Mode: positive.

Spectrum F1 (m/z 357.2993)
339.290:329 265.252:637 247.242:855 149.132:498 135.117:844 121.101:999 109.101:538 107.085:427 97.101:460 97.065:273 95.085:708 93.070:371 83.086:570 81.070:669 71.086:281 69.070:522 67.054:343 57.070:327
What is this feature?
[M+H]+ of MG 18:1, C21H40O4. Estimated probability 0.97. Eluted at 472 s.
Peak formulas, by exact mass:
- 265.252: C18H33O+ (loss of C3H8O3)
- 247.242: C18H31+ (loss of C3H10O4)
- 149.132: C11H17+
- 109.101: C8H13+
- 107.085: C8H11+
- 97.101: C7H13+
- 97.065: C6H9O+
- 95.085: C7H11+
- 93.070: C7H9+
- 83.086: C6H11+
- 81.070: C6H9+
- 71.086: C5H11+
- 69.070: C5H9+
- 67.054: C5H7+
- 57.070: C4H9+

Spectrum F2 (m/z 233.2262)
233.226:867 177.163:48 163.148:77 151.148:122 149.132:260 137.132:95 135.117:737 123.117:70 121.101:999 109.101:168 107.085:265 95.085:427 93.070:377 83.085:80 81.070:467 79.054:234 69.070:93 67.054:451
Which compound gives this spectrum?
The ion is C17H29+. Estimated probability 1.00. Eluted at 473 s.
Peak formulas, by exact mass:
- 233.226: C17H29+ precursor
- 177.163: C13H21+ (loss of C4H8)
- 163.148: C12H19+ (loss of C5H10)
- 151.148: C11H19+ (loss of C6H10)
- 149.132: C11H17+ (loss of C6H12)
- 137.132: C10H17+ (loss of C7H12)
- 123.117: C9H15+ (loss of C8H14)
- 109.101: C8H13+ (loss of C9H16)
- 107.085: C8H11+ (loss of C9H18)
- 95.085: C7H11+ (loss of C10H18)
- 93.070: C7H9+ (loss of C10H20)
- 83.085: C6H11+ (loss of C11H18)
- 81.070: C6H9+ (loss of C11H20)
- 79.054: C6H7+ (loss of C11H22)
- 69.070: C5H9+ (loss of C12H20)
- 67.054: C5H7+ (loss of C12H22)

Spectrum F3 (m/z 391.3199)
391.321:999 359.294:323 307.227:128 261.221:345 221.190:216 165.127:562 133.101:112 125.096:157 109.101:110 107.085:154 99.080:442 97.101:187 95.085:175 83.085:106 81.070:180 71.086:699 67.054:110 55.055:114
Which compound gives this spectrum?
Tentative composition C25H43O3+. Estimated probability 0.69. Eluted at 473 s.
Peak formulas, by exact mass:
- 391.321: C25H43O3+ precursor
- 359.294: C24H39O2+ (loss of CH4O)
- 307.227: C19H31O3+ (loss of C6H12)
- 261.221: C18H29O+ (loss of C7H14O2)
- 221.190: C15H25O+ (loss of C10H18O2)
- 165.127: C11H17O+
- 125.096: C8H13O+
- 109.101: C8H13+
- 107.085: C8H11+
- 99.080: C6H11O+
- 97.101: C7H13+
- 95.085: C7H11+
- 83.085: C6H11+
- 81.070: C6H9+
- 71.086: C5H11+
- 67.054: C5H7+
- 55.055: C4H7+

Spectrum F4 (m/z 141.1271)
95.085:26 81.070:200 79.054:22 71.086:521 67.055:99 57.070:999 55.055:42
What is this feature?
The ion is C9H17O+. Estimated probability 1.00. Eluted at 473 s.
Peak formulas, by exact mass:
- 81.070: C6H9+ (loss of C3H8O)
- 71.086: C5H11+ (loss of C4H6O)
- 67.055: C5H7+ (loss of C4H10O)
- 57.070: C4H9+ (loss of C5H8O)
- 55.055: C4H7+ (loss of C5H10O)

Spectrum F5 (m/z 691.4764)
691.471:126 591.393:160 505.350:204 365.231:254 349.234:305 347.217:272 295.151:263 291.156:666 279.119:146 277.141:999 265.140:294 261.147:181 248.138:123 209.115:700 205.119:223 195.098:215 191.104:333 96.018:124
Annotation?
Unknown. Eluted at 474 s.

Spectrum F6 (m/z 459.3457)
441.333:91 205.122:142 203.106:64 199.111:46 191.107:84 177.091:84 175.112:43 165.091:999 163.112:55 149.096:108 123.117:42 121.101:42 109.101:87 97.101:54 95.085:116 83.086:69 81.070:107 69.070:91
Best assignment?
The ion is C29H47O4+. Class: Prenol lipids. Estimated probability 1.00. Eluted at 474 s.
Peak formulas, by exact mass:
- 205.122: C13H17O2+
- 203.106: C13H15O2+
- 199.111: C14H15O+
- 191.107: C12H15O2+
- 177.091: C11H13O2+
- 175.112: C12H15O+
- 165.091: C10H13O2+
- 163.112: C11H15O+
- 149.096: C10H13O+
- 123.117: C9H15+
- 109.101: C8H13+
- 97.101: C7H13+
- 95.085: C7H11+
- 83.086: C6H11+
- 81.070: C6H9+
- 69.070: C5H9+

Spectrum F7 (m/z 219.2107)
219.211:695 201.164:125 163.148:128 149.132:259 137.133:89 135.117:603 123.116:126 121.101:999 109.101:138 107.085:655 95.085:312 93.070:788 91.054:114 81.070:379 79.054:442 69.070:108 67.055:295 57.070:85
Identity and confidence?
The ion is C16H27+. Estimated probability 1.00. Eluted at 475 s.
Peak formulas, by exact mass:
- 219.211: C16H27+ precursor
- 163.148: C12H19+ (loss of C4H8)
- 149.132: C11H17+ (loss of C5H10)
- 137.133: C10H17+ (loss of C6H10)
- 123.116: C9H15+ (loss of C7H12)
- 109.101: C8H13+ (loss of C8H14)
- 107.085: C8H11+ (loss of C8H16)
- 95.085: C7H11+ (loss of C9H16)
- 93.070: C7H9+ (loss of C9H18)
- 91.054: C7H7+ (loss of C9H20)
- 81.070: C6H9+ (loss of C10H18)
- 79.054: C6H7+ (loss of C10H20)
- 69.070: C5H9+ (loss of C11H18)
- 67.055: C5H7+ (loss of C11H20)
- 57.070: C4H9+ (loss of C12H18)

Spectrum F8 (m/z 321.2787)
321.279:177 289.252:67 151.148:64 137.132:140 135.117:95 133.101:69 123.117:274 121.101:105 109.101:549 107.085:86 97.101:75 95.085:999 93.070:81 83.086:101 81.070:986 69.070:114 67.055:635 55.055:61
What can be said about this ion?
The ion is C21H37O2+. Estimated probability 1.00. Eluted at 476 s.
Peak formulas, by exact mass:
- 321.279: C21H37O2+ precursor
- 289.252: C20H33O+ (loss of CH4O)
- 151.148: C11H19+ (loss of C10H18O2)
- 137.132: C10H17+ (loss of C11H20O2)
- 123.117: C9H15+ (loss of C12H22O2)
- 109.101: C8H13+
- 107.085: C8H11+
- 97.101: C7H13+
- 95.085: C7H11+
- 93.070: C7H9+
- 83.086: C6H11+
- 81.070: C6H9+
- 69.070: C5H9+
- 67.055: C5H7+
- 55.055: C4H7+

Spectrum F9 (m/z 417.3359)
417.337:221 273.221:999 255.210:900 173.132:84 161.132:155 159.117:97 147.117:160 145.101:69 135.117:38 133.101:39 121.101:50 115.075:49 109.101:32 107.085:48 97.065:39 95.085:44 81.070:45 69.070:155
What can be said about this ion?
Neutral formula C27H44O3 ([M+H]+); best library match Tigogenin, SMILES CC1CCC2(OC1)OC1CC3C4CCC5CC(O)CCC5(C)C4CCC3(C)C1C2C. (Lipids and lipid-like molecules / Prenol lipids). Eluted at 477 s.
Peak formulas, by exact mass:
- 417.337: C27H45O3+ precursor
- 273.221: C19H29O+ (loss of C8H16O2)
- 255.210: C19H27+ (loss of C8H18O3)
- 173.132: C13H17+
- 161.132: C12H17+
- 159.117: C12H15+
- 145.101: C11H13+
- 115.075: C6H11O2+
- 109.101: C8H13+
- 97.065: C6H9O+
- 95.085: C7H11+
- 81.070: C6H9+
- 69.070: C5H9+

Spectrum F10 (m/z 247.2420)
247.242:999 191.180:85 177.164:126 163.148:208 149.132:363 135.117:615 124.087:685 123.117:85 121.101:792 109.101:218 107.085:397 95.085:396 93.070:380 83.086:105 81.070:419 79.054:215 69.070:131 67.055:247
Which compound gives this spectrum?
The ion is C18H31+. Estimated probability 1.00. Eluted at 478 s.
Peak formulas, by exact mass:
- 247.242: C18H31+ precursor
- 191.180: C14H23+ (loss of C4H8)
- 177.164: C13H21+ (loss of C5H10)
- 163.148: C12H19+ (loss of C6H12)
- 149.132: C11H17+ (loss of C7H14)
- 123.117: C9H15+ (loss of C9H16)
- 109.101: C8H13+ (loss of C10H18)
- 107.085: C8H11+ (loss of C10H20)
- 95.085: C7H11+ (loss of C11H20)
- 93.070: C7H9+ (loss of C11H22)
- 83.086: C6H11+ (loss of C12H20)
- 81.070: C6H9+ (loss of C12H22)
- 79.054: C6H7+ (loss of C12H24)
- 69.070: C5H9+ (loss of C13H22)
- 67.055: C5H7+ (loss of C13H24)

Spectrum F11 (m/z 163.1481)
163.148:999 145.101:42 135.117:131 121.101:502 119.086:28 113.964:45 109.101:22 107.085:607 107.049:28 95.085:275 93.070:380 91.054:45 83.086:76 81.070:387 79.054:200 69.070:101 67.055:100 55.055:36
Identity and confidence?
The ion is C12H19+. Estimated probability 0.99. Eluted at 480 s.
Peak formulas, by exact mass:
- 163.148: C12H19+ precursor
- 119.086: C9H11+ (loss of C3H8)
- 107.085: C8H11+ (loss of C4H8)
- 95.085: C7H11+ (loss of C5H8)
- 93.070: C7H9+ (loss of C5H10)
- 91.054: C7H7+ (loss of C5H12)
- 83.086: C6H11+ (loss of C6H8)
- 81.070: C6H9+ (loss of C6H10)
- 79.054: C6H7+ (loss of C6H12)
- 69.070: C5H9+ (loss of C7H10)
- 67.055: C5H7+ (loss of C7H12)
- 55.055: C4H7+ (loss of C8H12)

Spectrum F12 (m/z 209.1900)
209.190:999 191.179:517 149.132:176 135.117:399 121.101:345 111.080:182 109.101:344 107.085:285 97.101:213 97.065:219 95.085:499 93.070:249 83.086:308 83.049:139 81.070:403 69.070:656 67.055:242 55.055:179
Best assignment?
The ion is C14H25O+. Class: Fatty Acyls. Estimated probability 1.00. Eluted at 482 s.
Peak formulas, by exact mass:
- 209.190: C14H25O+ precursor
- 191.179: C14H23+ (loss of H2O)
- 149.132: C11H17+ (loss of C3H8O)
- 111.080: C7H11O+ (loss of C7H14)
- 109.101: C8H13+ (loss of C6H12O)
- 107.085: C8H11+ (loss of C6H14O)
- 97.101: C7H13+ (loss of C7H12O)
- 97.065: C6H9O+ (loss of C8H16)
- 95.085: C7H11+ (loss of C7H14O)
- 93.070: C7H9+ (loss of C7H16O)
- 83.086: C6H11+ (loss of C8H14O)
- 83.049: C5H7O+ (loss of C9H18)
- 81.070: C6H9+ (loss of C8H16O)
- 69.070: C5H9+ (loss of C9H16O)
- 67.055: C5H7+ (loss of C9H18O)
- 55.055: C4H7+ (loss of C10H18O)

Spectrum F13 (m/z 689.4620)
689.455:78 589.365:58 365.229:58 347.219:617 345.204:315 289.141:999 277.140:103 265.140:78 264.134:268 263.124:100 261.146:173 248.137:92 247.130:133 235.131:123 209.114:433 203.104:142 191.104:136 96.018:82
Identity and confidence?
Not annotated. Eluted at 482 s.

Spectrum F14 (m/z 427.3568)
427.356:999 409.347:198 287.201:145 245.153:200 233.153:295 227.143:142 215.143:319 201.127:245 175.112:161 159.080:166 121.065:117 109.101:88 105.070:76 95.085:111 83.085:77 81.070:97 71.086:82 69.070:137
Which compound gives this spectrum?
The ion is C29H47O2+. Class: Steroids and steroid derivatives. Estimated probability 1.00. Eluted at 482 s.
Peak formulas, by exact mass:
- 427.356: C29H47O2+ precursor
- 409.347: C29H45O+ (loss of H2O)
- 287.201: C19H27O2+ (loss of C10H20)
- 245.153: C16H21O2+ (loss of C13H26)
- 233.153: C15H21O2+ (loss of C14H26)
- 227.143: C16H19O+
- 215.143: C15H19O+
- 201.127: C14H17O+
- 175.112: C12H15O+
- 159.080: C11H11O+
- 121.065: C8H9O+
- 109.101: C8H13+
- 105.070: C8H9+
- 95.085: C7H11+
- 83.085: C6H11+
- 81.070: C6H9+
- 71.086: C5H11+
- 69.070: C5H9+

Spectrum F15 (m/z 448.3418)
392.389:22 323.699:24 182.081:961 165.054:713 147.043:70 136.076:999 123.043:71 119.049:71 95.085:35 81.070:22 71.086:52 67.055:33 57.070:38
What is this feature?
C27H45NO4, [M+H]+, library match (level 2). SMILES c1cc(O)ccc1CC(NC(=O)CCCCCCCCCCCCCCCCC)C(=O)O Chain, branch and double-bond positions are not determined. Eluted at 482 s.
Peak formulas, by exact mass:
- 182.081: C9H12NO3+
- 165.054: C9H9O3+
- 147.043: C9H7O2+
- 136.076: C8H10NO+
- 123.043: C7H7O2+
- 119.049: C8H7O+
- 95.085: C7H11+
- 81.070: C6H9+
- 71.086: C5H11+

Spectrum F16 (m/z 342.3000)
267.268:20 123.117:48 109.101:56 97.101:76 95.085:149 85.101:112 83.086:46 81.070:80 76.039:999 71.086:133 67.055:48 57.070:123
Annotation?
Neutral formula C20H39NO3 ([M+H]+); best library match N-Stearoylglycine, SMILES CCCCCCCCCCCCCCCCCC(=O)NCC(=O)O. The spectrum does not place double bonds or branches. Belongs to Organic acids and derivatives > Carboxylic acids and derivatives. Eluted at 483 s.
Peak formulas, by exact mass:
- 267.268: C18H35O+ (loss of C2H5NO2)
- 123.117: C9H15+
- 109.101: C8H13+
- 97.101: C7H13+
- 95.085: C7H11+
- 85.101: C6H13+
- 83.086: C6H11+
- 81.070: C6H9+
- 76.039: C2H6NO2+
- 71.086: C5H11+
- 67.055: C5H7+
- 57.070: C4H9+

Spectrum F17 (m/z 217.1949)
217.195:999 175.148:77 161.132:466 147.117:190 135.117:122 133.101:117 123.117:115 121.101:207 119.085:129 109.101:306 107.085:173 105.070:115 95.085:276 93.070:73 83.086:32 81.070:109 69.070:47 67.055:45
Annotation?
The ion is C16H25+. Estimated probability 1.00. Eluted at 486 s.
Peak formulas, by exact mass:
- 217.195: C16H25+ precursor
- 175.148: C13H19+ (loss of C3H6)
- 161.132: C12H17+ (loss of C4H8)
- 123.117: C9H15+ (loss of C7H10)
- 119.085: C9H11+ (loss of C7H14)
- 109.101: C8H13+ (loss of C8H12)
- 107.085: C8H11+ (loss of C8H14)
- 105.070: C8H9+ (loss of C8H16)
- 95.085: C7H11+ (loss of C9H14)
- 93.070: C7H9+ (loss of C9H16)
- 83.086: C6H11+ (loss of C10H14)
- 81.070: C6H9+ (loss of C10H16)
- 69.070: C5H9+ (loss of C11H16)
- 67.055: C5H7+ (loss of C11H18)

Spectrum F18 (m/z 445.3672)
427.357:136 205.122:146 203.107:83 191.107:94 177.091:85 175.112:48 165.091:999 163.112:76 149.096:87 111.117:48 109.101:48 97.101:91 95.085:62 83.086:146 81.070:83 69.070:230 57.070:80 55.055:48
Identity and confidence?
The ion is C29H49O3+. Class: Prenol lipids. Estimated probability 1.00. Eluted at 487 s.
Peak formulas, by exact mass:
- 427.357: C29H47O2+ (loss of H2O)
- 205.122: C13H17O2+
- 203.107: C13H15O2+
- 191.107: C12H15O2+
- 177.091: C11H13O2+
- 175.112: C12H15O+
- 165.091: C10H13O2+
- 163.112: C11H15O+
- 149.096: C10H13O+
- 111.117: C8H15+
- 109.101: C8H13+
- 97.101: C7H13+
- 95.085: C7H11+
- 83.086: C6H11+
- 81.070: C6H9+
- 69.070: C5H9+
- 57.070: C4H9+
- 55.055: C4H7+

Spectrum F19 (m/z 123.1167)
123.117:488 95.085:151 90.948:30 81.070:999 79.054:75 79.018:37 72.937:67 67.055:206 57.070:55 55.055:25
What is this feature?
The ion is C9H15+. Estimated probability 1.00. Eluted at 487 s.
Peak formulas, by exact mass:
- 123.117: C9H15+ precursor
- 95.085: C7H11+ (loss of C2H4)
- 81.070: C6H9+ (loss of C3H6)
- 79.054: C6H7+ (loss of C3H8)
- 67.055: C5H7+ (loss of C4H8)
- 57.070: C4H9+ (loss of C5H6)

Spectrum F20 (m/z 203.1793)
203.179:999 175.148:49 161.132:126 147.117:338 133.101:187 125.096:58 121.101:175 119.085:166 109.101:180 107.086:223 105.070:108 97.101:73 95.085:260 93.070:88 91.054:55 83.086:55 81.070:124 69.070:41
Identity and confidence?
The ion is C15H23+. Estimated probability 1.00. Eluted at 487 s.
Peak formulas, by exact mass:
- 203.179: C15H23+ precursor
- 175.148: C13H19+ (loss of C2H4)
- 161.132: C12H17+ (loss of C3H6)
- 119.085: C9H11+ (loss of C6H12)
- 109.101: C8H13+ (loss of C7H10)
- 107.086: C8H11+ (loss of C7H12)
- 105.070: C8H9+ (loss of C7H14)
- 97.101: C7H13+ (loss of C8H10)
- 95.085: C7H11+ (loss of C8H12)
- 93.070: C7H9+ (loss of C8H14)
- 91.054: C7H7+ (loss of C8H16)
- 83.086: C6H11+ (loss of C9H12)
- 81.070: C6H9+ (loss of C9H14)
- 69.070: C5H9+ (loss of C10H14)

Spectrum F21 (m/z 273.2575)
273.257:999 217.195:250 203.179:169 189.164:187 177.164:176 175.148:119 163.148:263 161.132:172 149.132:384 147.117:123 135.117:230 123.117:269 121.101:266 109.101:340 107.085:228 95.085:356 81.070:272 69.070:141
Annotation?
The ion is C20H33+. Estimated probability 1.00. Eluted at 487 s.
Peak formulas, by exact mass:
- 273.257: C20H33+ precursor
- 217.195: C16H25+ (loss of C4H8)
- 203.179: C15H23+ (loss of C5H10)
- 189.164: C14H21+ (loss of C6H12)
- 177.164: C13H21+ (loss of C7H12)
- 175.148: C13H19+ (loss of C7H14)
- 163.148: C12H19+ (loss of C8H14)
- 161.132: C12H17+ (loss of C8H16)
- 149.132: C11H17+ (loss of C9H16)
- 123.117: C9H15+ (loss of C11H18)
- 109.101: C8H13+ (loss of C12H20)
- 107.085: C8H11+ (loss of C12H22)
- 95.085: C7H11+ (loss of C13H22)
- 81.070: C6H9+ (loss of C14H24)
- 69.070: C5H9+

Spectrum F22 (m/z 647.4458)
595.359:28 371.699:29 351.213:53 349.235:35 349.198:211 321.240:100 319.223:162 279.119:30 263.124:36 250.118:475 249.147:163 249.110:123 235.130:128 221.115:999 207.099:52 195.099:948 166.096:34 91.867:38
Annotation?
Unassigned. Eluted at 488 s.

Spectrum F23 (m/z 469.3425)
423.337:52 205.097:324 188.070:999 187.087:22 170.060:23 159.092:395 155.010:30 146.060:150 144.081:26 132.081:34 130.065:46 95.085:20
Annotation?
Likely formula C29H44N2O3 ([M+H]+, ion C29H45N2O3+). Class: Carboxylic acids and derivatives. Estimated probability 0.99. Eluted at 489 s.
Peak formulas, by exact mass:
- 423.337: C28H43N2O+ (loss of CH2O2)
- 205.097: C11H13N2O2+
- 188.070: C11H10NO2+
- 159.092: C10H11N2+
- 146.060: C9H8NO+
- 130.065: C9H8N+

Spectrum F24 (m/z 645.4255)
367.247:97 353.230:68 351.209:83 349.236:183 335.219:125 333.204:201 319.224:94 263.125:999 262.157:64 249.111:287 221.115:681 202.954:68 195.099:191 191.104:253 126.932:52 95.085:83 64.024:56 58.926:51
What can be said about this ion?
Unknown. Eluted at 490 s.

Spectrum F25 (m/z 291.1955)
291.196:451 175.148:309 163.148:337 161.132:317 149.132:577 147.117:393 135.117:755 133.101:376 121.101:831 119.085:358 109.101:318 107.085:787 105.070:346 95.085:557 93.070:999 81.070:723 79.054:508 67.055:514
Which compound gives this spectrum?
The ion is C18H27O3+. Estimated probability 0.99. Eluted at 490 s.
Peak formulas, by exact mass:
- 291.196: C18H27O3+ precursor
- 175.148: C13H19+ (loss of C5H8O3)
- 163.148: C12H19+ (loss of C6H8O3)
- 161.132: C12H17+ (loss of C6H10O3)
- 149.132: C11H17+ (loss of C7H10O3)
- 119.085: C9H11+ (loss of C9H16O3)
- 109.101: C8H13+ (loss of C10H14O3)
- 107.085: C8H11+ (loss of C10H16O3)
- 105.070: C8H9+ (loss of C10H18O3)
- 95.085: C7H11+ (loss of C11H16O3)
- 93.070: C7H9+ (loss of C11H18O3)
- 81.070: C6H9+
- 79.054: C6H7+
- 67.055: C5H7+

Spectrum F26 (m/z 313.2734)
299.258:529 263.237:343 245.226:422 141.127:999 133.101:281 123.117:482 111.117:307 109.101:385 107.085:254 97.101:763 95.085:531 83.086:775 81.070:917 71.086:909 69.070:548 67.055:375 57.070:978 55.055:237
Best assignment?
The ion is C19H37O3+. Class: Fatty Acyls. Estimated probability 1.00. Eluted at 491 s.
Peak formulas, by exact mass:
- 299.258: C18H35O3+ (loss of CH2)
- 263.237: C18H31O+ (loss of CH6O2)
- 245.226: C18H29+ (loss of CH8O3)
- 141.127: C9H17O+ (loss of C10H20O2)
- 123.117: C9H15+ (loss of C10H22O3)
- 111.117: C8H15+
- 109.101: C8H13+
- 107.085: C8H11+
- 97.101: C7H13+
- 95.085: C7H11+
- 83.086: C6H11+
- 81.070: C6H9+
- 71.086: C5H11+
- 69.070: C5H9+
- 67.055: C5H7+
- 57.070: C4H9+
- 55.055: C4H7+

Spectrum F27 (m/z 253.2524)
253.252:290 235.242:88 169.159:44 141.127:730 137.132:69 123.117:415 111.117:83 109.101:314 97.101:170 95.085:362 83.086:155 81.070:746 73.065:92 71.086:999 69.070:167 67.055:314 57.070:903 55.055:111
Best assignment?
The ion is C17H33O+. Class: Fatty Acyls. Estimated probability 1.00. Eluted at 492 s.
Peak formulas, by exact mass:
- 253.252: C17H33O+ precursor
- 235.242: C17H31+ (loss of H2O)
- 169.159: C11H21O+ (loss of C6H12)
- 141.127: C9H17O+ (loss of C8H16)
- 137.132: C10H17+ (loss of C7H16O)
- 123.117: C9H15+ (loss of C8H18O)
- 111.117: C8H15+ (loss of C9H18O)
- 109.101: C8H13+ (loss of C9H20O)
- 97.101: C7H13+ (loss of C10H20O)
- 95.085: C7H11+ (loss of C10H22O)
- 83.086: C6H11+ (loss of C11H22O)
- 81.070: C6H9+ (loss of C11H24O)
- 73.065: C4H9O+ (loss of C13H24)
- 71.086: C5H11+ (loss of C12H22O)
- 69.070: C5H9+ (loss of C12H24O)
- 67.055: C5H7+ (loss of C12H26O)
- 57.070: C4H9+ (loss of C13H24O)
- 55.055: C4H7+ (loss of C13H26O)

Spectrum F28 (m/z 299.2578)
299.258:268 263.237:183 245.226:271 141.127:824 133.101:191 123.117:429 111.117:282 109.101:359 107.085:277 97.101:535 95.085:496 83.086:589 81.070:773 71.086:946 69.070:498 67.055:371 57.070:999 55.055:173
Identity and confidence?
The ion is C18H35O3+. Class: Fatty Acyls. Estimated probability 1.00. Eluted at 492 s.
Peak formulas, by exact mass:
- 299.258: C18H35O3+ precursor
- 263.237: C18H31O+ (loss of 2 H2O)
- 245.226: C18H29+ (loss of 3 H2O)
- 141.127: C9H17O+ (loss of C9H18O2)
- 123.117: C9H15+ (loss of C9H20O3)
- 111.117: C8H15+ (loss of C10H20O3)
- 109.101: C8H13+ (loss of C10H22O3)
- 107.085: C8H11+ (loss of C10H24O3)
- 97.101: C7H13+
- 95.085: C7H11+
- 83.086: C6H11+
- 81.070: C6H9+
- 71.086: C5H11+
- 69.070: C5H9+
- 67.055: C5H7+
- 57.070: C4H9+
- 55.055: C4H7+

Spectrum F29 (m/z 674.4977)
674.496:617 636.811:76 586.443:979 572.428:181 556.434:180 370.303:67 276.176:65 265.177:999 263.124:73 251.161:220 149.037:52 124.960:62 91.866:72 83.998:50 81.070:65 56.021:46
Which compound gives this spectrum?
Not annotated. Eluted at 493 s.

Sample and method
Source given for the study: environmental samples
MS platform: Q Exactive
Run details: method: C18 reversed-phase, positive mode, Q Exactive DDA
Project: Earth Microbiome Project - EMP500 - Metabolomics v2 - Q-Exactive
